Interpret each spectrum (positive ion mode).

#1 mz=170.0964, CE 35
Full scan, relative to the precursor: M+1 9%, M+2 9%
strong (>30%): 92.050 [C6H6N+ (loss of C6H6)] 93.058 [C6H7N+•] 170.097 [C12H12N+ (precursor)]
medium (5-30%): 65.039 [C5H5+]
weak (<5%): 58.074 60.079 82.073 100.038 153.070 [C12H9+ (loss of NH3)] 165.864
Assignment: Composition C12H12N+; not identified further. Elutes at 9.7 min.

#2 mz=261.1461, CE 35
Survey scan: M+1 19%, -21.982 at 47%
strong (>30%): 57.070 [C4H9+] 59.050 [C3H7O+] 103.076 [C5H11O2+] 261.147 [C14H22NaO3+ (precursor)]
medium (5-30%): 71.086 [C5H11+] 85.102 [C6H13+]
Assignment: Composition C14H22NaO3+; not identified further. This ion alone may not settle the call. Elutes at 9.9 min.

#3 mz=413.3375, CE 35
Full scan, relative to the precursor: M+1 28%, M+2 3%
strong (>30%): 70.066 [C4H8N+] 115.087 [C5H11N2O+]
medium (5-30%): 116.071 [C5H10NO2+] 377.318 [C23H41N2O2+ (loss of 2 H2O)] 395.328 [C23H43N2O3+ (loss of H2O)] 413.337 [C23H45N2O4+ (precursor)]
weak (<5%): 97.076 [C5H9N2+]
Assignment: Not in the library, but it fragments like FA 16:1 amide of ornithine offset by +44.0262 = +C2H4O. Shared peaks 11, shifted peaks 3. Likely C23H44N2O4, observed as [M+H]+. Treat the relationship as a lead only. Elutes at 10.0 min.

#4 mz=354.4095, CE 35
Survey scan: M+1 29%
strong (>30%): 354.411 [C24H52N+ (precursor)]
medium (5-30%): 57.070 [C4H9+] 71.086 [C5H11+] 242.285 [C16H36N+]
weak (<5%): 74.077 103.076 128.952 130.159 [C8H20N+] 141.841 142.939 168.978 174.991 294.922 305.795 308.937
Assignment: Composition C24H52N+; not identified further. Elutes at 10.5 min.

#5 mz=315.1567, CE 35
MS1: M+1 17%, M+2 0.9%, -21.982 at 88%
strong (>30%): 245.080 [C12H14NaO4+ (loss of C5H10)] 315.158 [C17H24NaO4+ (precursor)]
medium (5-30%): 57.070 [C4H9+] 171.006
weak (<5%): 76.085 80.948 81.070 [C6H9+] 83.086 [C6H11+] 95.086 [C7H11+] 105.919 187.112 [C13H15O+]
Assignment: Ion C17H24NaO4+, likely [M+Na]+ of C17H24O4; structure open. Elutes at 10.5 min.

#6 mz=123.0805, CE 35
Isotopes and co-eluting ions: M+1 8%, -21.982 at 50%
strong (>30%): 123.081 [C8H11O+ (precursor)]
medium (5-30%): 55.055 [C4H7+ (loss of C4H4O)] 64.014 67.054 [C5H7+ (loss of C3H4O)] 81.070 [C6H9+ (loss of C2H2O)] 116.913 119.142
Assignment: Composition C8H11O+; not identified further. Elutes at 10.5 min.
Candidates for C8H10O [M+H]+, with the chance of each: tetracyclo[5.1.0.01,3.04,6]octan-5-ol, OC1C2C1C1CC13CC23: 9%; 1,2,3,5-tetrahydropentalen-2-ol, OC1CC2=CCC=C2C1: 3%; something else: 88%

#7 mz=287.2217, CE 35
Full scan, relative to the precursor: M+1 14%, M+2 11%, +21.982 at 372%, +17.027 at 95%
strong (>30%): 69.070 [C5H9+] 111.117 [C8H15+]
medium (5-30%): 55.055 [C4H7+] 57.070 83.086 [C6H11+]
Assignment: C16H30O4, seen as [M+H]+. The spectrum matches 2,2,4-Trimethyl-1,3-pentadienol diisobutyrate, CC(C)C(=O)OCC(C)(C)C(OC(=O)C(C)C)C(C)C (MSI level 2). Elutes at 10.7 min.

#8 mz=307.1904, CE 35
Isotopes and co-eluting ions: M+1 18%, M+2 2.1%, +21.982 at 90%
strong (>30%): 149.024 [C8H5O3+]
medium (5-30%): 163.040 [C9H7O3+]
Assignment: Ion C18H27O4+, likely [M+H]+ of C18H26O4; structure open. Elutes at 10.7 min.

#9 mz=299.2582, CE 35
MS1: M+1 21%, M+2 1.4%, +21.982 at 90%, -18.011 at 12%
strong (>30%): 55.055 [C4H7+] 57.070 [C4H9+] 67.055 [C5H7+] 69.070 [C5H9+] 71.086 [C5H11+] 81.070 [C6H9+] 83.086 [C6H11+] 95.086 [C7H11+] 97.102 [C7H13+] 109.102 [C8H13+]
medium (5-30%): 58.065 71.049 [C4H7O+] 79.055 [C6H7+] 80.948 85.065 [C5H9O+] 91.055 [C7H7+] 93.070 [C7H9+] 99.081 [C6H11O+] 107.086 [C8H11+] 111.117 [C8H15+] 119.086 [C9H11+] 121.102 [C9H13+] 123.117 [C9H15+] 133.102 [C10H13+] 135.118 [C10H15+] 141.128 [C9H17O+] 147.117 [C11H15+] 149.133 [C11H17+] 161.133 [C12H17+] 163.149 [C12H19+] 201.126 245.227 [C18H29+ (loss of 3 H2O)] 253.253 [C17H33O+ (loss of CH2O2)] 263.238 [C18H31O+ (loss of 2 H2O)] 281.249 [C18H33O2+ (loss of H2O)] 299.261 [C18H35O3+ (precursor)]
Assignment: Composition C18H35O3+; not identified further. Elutes at 10.8 min.

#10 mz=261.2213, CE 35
strong (>30%): 59.050 [C3H7O+] 261.222 [C18H29O+ (precursor)]
medium (5-30%): 57.070 [C4H9+] 71.086 [C5H11+] 83.086 [C6H11+] 85.102 [C6H13+] 103.076 159.117 [C12H15+] 187.149 [C14H19+ (loss of C4H10O)]
weak (<5%): 69.070 [C5H9+] 119.086 [C9H11+] 121.102 [C9H13+] 133.102 [C10H13+] 173.133 [C13H17+ (loss of C5H12O)] 203.144 [C14H19O+ (loss of C4H10)] 243.212 [C18H27+ (loss of H2O)]
Assignment: Composition C18H29O+; not identified further. Elutes at 10.9 min.

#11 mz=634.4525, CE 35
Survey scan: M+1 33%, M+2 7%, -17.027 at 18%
strong (>30%): 89.060 [C4H9O2+] 133.087 [C6H13O3+] 291.233 [C19H31O2+] 617.430 [C33H61O10+ (loss of NH3)] 634.456 [C33H64NO10+ (precursor)]
medium (5-30%): 57.070 [C4H9+] 71.086 [C5H11+] 81.070 [C6H9+] 85.098 85.102 [C6H13+] 87.044 [C4H7O2+] 95.086 [C7H11+] 103.985 121.065 [C8H9O+] 135.081 [C9H11O+] 147.082 [C10H11O+] 149.097 [C10H13O+] 149.133 [C11H17+] 160.188 170.860 173.959 177.113 [C8H17O4+] 184.074 184.937 221.138 230.202 247.207 [C17H27O+] 308.766 316.975 335.259 [C21H35O3+] 491.287 [C24H43O10+] 493.428 [C31H57O4+] 604.794
Assignment: Composition C33H64NO10+; not identified further. Elutes at 10.9 min.

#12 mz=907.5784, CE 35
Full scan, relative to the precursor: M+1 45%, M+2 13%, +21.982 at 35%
strong (>30%): 313.275 [C19H37O3+] 436.284 [C21H43NO6P+] 454.295 [C21H45NO7P+]
medium (5-30%): 57.070 [C4H9+] 62.060 [C2H8NO+] 87.045 [C4H7O2+] 89.060 [C4H9O2+] 133.087 [C6H13O3+] 282.280 [C18H36NO+] 393.242
weak (<5%): 71.086 [C5H11+]
Assignment: Composition C42H89N2O14P2+; not identified further. Elutes at 11.1 min.

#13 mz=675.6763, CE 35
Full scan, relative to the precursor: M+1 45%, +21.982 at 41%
strong (>30%): 338.343 [C22H44NO+]
medium (5-30%): 57.070 [C4H9+] 69.070 [C5H9+] 81.070 [C6H9+] 83.086 [C6H11+] 95.086 [C7H11+] 97.102 [C7H13+] 109.102 [C8H13+] 111.117 [C8H15+] 303.306 [C22H39+] 321.317 [C22H41O+]
weak (<5%): 71.086 [C5H11+] 135.118 [C10H15+]
Assignment: Composition C44H87N2O2+; not identified further. Elutes at 11.1 min.

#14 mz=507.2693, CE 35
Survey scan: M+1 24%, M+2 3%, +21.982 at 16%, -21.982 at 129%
strong (>30%): 195.004 [C3H9NaO6P+] 507.272 [C22H45NaO9P+ (precursor)]
medium (5-30%): 57.070 [C4H9+] 71.086 [C5H11+] 176.993 [C3H7NaO5P+] 313.275 [C19H37O3+] 415.224 [C19H37NaO6P+ (loss of C3H8O3)] 489.262 [C22H43NaO8P+ (loss of H2O)]
weak (<5%): 67.055 [C5H7+] 69.070 [C5H9+] 81.070 [C6H9+] 83.086 [C6H11+] 85.102 [C6H13+] 95.086 [C7H11+] 109.102 [C8H13+] 269.041 [C6H15NaO8P+] 353.268 [C19H38NaO4+] 415.185 433.234 [C19H39NaO7P+ (loss of C3H6O2)]
Assignment: [M+Na]+ of LPG 16:0, C22H45O9P. Elutes at 11.2 min.

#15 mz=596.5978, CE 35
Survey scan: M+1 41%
strong (>30%): 311.296 [C20H39O2+] 312.328 [C20H42NO+] 596.601 [C38H78NO3+ (precursor)]
medium (5-30%): 88.076 102.092 283.264 [C18H35O2+] 340.359 [C22H46NO+]
weak (<5%): 70.066 71.086 [C5H11+] 85.102 [C6H13+] 330.338 [C20H44NO2+]
Assignment: Composition C38H78NO3+; not identified further. Elutes at 11.3 min.

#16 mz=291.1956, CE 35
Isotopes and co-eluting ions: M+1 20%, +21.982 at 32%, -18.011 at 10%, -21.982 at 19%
strong (>30%): 133.065 [C9H9O+] 161.061 [C10H9O2+]
medium (5-30%): 57.034 57.070 [C4H9+] 59.049 84.960 179.071 [C10H11O3+] 283.851
weak (<5%): 55.942 62.009 71.086 [C5H11+] 135.121 240.818
Assignment: Tentative: Octinoxate (C18H26O3, [M+H]+), CCCCC(CC)COC(=O)C=Cc1ccc(OC)cc1, or a close isomer. Elutes at 11.4 min.

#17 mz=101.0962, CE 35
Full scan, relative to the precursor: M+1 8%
strong (>30%): 59.050 [C3H7O+ (loss of C3H6)]
medium (5-30%): 69.070 [C5H9+ (loss of CH4O)] 101.097 [C6H13O+ (precursor)]
weak (<5%): 55.055 [C4H7+ (loss of C2H6O)]
Assignment: Ion C6H13O+, likely [M+H]+ of C6H12O; structure open. Class: Organooxygen compounds. Elutes at 11.5 min.
Candidates for C6H12O [M+H]+, with the chance of each: Methyl isobutyl ketone, CC(=O)CC(C)C: 30%; 1-methoxypent-1-ene, CCCC=COC: 21%; 1-methoxy-3-methylbut-1-ene, COC=CC(C)C: 7%; something else: 42%

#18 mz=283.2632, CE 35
strong (>30%): 55.055 [C4H7+] 57.070 [C4H9+] 69.070 [C5H9+] 71.086 [C5H11+] 81.070 [C6H9+] 83.086 [C6H11+] 95.086 [C7H11+] 97.102 [C7H13+] 127.954 149.974 149.982 150.003 182.125 185.115 196.253 203.851 258.794 259.195 262.021
Assignment: Composition C18H35O2+; not identified further. Elutes at 13.6 min.

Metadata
Sample origin: Vibrio cholerae
Mass spectrometer: Thermo Fusion Orbitrap
Sample: material: bacterial cells; strain: N16961 background; method: rp pos; genotype: wild type; sample source: Bacterial origin
Data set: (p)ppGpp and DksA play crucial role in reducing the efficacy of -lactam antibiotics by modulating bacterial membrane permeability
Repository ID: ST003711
